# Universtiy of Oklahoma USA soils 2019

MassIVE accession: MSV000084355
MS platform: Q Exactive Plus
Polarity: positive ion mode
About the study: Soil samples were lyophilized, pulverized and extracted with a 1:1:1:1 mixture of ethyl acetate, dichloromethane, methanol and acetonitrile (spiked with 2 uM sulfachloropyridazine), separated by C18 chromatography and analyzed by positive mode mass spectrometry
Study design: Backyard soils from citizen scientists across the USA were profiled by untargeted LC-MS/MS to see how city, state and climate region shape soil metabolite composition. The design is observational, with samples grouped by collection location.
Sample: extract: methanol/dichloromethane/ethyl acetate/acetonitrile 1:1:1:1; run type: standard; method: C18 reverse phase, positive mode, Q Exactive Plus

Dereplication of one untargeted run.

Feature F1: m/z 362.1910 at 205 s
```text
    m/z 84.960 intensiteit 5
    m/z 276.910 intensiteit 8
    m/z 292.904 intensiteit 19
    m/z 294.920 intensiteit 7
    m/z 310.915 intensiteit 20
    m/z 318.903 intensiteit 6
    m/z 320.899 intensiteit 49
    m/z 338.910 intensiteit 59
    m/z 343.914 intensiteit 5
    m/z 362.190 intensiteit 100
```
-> No confident match or formula.

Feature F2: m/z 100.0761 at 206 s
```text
    m/z 55.055 intensiteit 84 (C4H7+ (loss of CH3NO))
    m/z 56.965 intensiteit 6
    m/z 57.071 intensiteit 56 (C4H9+ (loss of HNCO))
    m/z 58.961 intensiteit 11
    m/z 72.081 intensiteit 6 (C4H10N+ (loss of CO))
    m/z 83.013 intensiteit 10
    m/z 83.025 intensiteit 7
    m/z 83.050 intensiteit 60 (C5H7O+ (loss of NH3))
    m/z 83.086 intensiteit 9
    m/z 100.076 intensiteit 100 (precursor)
```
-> The ion is C5H10NO+. Confidence 1.00.

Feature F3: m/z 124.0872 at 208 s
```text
    m/z 56.965 intensiteit 1
    m/z 80.050 intensiteit 1 (C5H6N+ (loss of CH4N2))
    m/z 83.061 intensiteit 14 (C4H7N2+ (loss of C2H3N))
    m/z 87.913 intensiteit 1
    m/z 96.045 intensiteit 3
    m/z 100.025 intensiteit 1
    m/z 101.025 intensiteit 3
    m/z 107.060 intensiteit 6 (C6H7N2+ (loss of NH3))
    m/z 112.039 intensiteit 1
    m/z 124.087 intensiteit 100 (precursor)
```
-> The ion is C6H10N3+. Likely class: Diazines. Confidence 1.00.

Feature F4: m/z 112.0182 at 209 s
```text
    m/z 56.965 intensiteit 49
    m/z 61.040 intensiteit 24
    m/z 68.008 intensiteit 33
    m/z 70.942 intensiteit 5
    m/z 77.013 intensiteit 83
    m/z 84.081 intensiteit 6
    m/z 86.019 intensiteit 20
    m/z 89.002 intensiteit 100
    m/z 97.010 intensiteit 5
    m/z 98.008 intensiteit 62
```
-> No confident match or formula.

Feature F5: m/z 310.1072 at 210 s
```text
    m/z 182.060 intensiteit 11 (C12H8NO+)
    m/z 210.055 intensiteit 23 (C13H8NO2+)
    m/z 210.091 intensiteit 17 (C14H12NO+)
    m/z 238.086 intensiteit 65 (C15H12NO2+ (loss of C3H4O2))
    m/z 258.937 intensiteit 5
    m/z 263.903 intensiteit 2
    m/z 268.921 intensiteit 3
    m/z 282.076 intensiteit 34 (C16H12NO4+ (loss of C2H4))
    m/z 286.932 intensiteit 10
    m/z 310.106 intensiteit 100 (precursor)
```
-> Ion formula probably C18H16NO4+. Confidence 0.58.

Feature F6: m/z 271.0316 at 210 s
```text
    m/z 65.039 intensiteit 10 (C5H5+)
    m/z 68.050 intensiteit 13 (C4H6N+)
    m/z 84.960 intensiteit 4
    m/z 92.050 intensiteit 32 (C6H6N+ (piece *c1ccc(N)cc1))
    m/z 108.045 intensiteit 67 (C6H6NO+)
    m/z 110.060 intensiteit 10 (C6H8NO+)
    m/z 116.028 intensiteit 2 (C3H6N3S+)
    m/z 156.011 intensiteit 100 (C6H6NO2S+ (piece *S(=O)(=O)c1ccc(N)cc1))
    m/z 206.928 intensiteit 2
    m/z 271.031 intensiteit 27 (precursor)
```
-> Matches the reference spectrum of sulfamethizole. Formula C9H10N4O2S2, ion [M+H]+, structure Cc1nnc(NS(=O)(=O)c2ccc(N)cc2)s1. Compound class: Benzene and substituted derivatives.

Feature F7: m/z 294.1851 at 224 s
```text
    m/z 84.081 intensiteit 19 (C5H10N+)
    m/z 91.054 intensiteit 13 (C7H7+)
    m/z 105.070 intensiteit 14 (C8H9+)
    m/z 107.049 intensiteit 23 (C7H7O+)
    m/z 117.070 intensiteit 14 (C9H9+)
    m/z 121.065 intensiteit 15 (C8H9O+)
    m/z 133.064 intensiteit 14 (C9H9O+)
    m/z 207.081 intensiteit 10 (C15H11O+ (loss of C5H13N))
    m/z 249.127 intensiteit 33 (C18H17O+ (loss of C2H7N))
    m/z 294.185 intensiteit 100 (precursor)
```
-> Ion C20H24NO+, likely [M+H]+ of C20H23NO; structure open. Likely class: Dibenzocycloheptenes. Confidence 0.98.

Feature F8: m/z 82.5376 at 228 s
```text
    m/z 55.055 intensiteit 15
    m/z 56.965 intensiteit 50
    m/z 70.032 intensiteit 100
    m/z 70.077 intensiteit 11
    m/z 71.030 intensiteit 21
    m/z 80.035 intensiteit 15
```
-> Not annotated.

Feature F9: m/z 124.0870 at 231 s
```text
    m/z 83.061 intensiteit 14 (C4H7N2+ (loss of C2H3N))
    m/z 92.916 intensiteit 1
    m/z 96.045 intensiteit 3
    m/z 101.025 intensiteit 2
    m/z 107.061 intensiteit 5 (C6H7N2+ (loss of NH3))
    m/z 124.087 intensiteit 100 (precursor)
```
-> The ion is C6H10N3+. Confidence 1.00.

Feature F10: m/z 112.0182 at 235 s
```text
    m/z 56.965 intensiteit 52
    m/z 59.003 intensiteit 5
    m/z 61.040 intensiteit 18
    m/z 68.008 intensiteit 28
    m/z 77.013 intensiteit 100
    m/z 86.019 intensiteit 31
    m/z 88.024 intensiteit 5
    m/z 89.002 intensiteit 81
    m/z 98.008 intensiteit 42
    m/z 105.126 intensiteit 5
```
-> Unassigned.

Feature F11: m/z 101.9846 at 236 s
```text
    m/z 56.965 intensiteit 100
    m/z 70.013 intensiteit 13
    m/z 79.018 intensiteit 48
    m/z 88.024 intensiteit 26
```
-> No confident match or formula.

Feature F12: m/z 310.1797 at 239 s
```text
    m/z 58.066 intensiteit 100 (C3H8N+)
    m/z 182.060 intensiteit 17 (C12H8NO+)
    m/z 210.055 intensiteit 34 (C13H8NO2+)
    m/z 210.091 intensiteit 25 (C14H12NO+)
    m/z 238.086 intensiteit 96 (C15H12NO2+ (loss of C5H12))
    m/z 264.174 intensiteit 15
    m/z 276.173 intensiteit 8
    m/z 282.076 intensiteit 46
    m/z 286.932 intensiteit 15
    m/z 310.178 intensiteit 25 (precursor)
```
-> The ion is C20H24NO2+. Confidence 0.99.
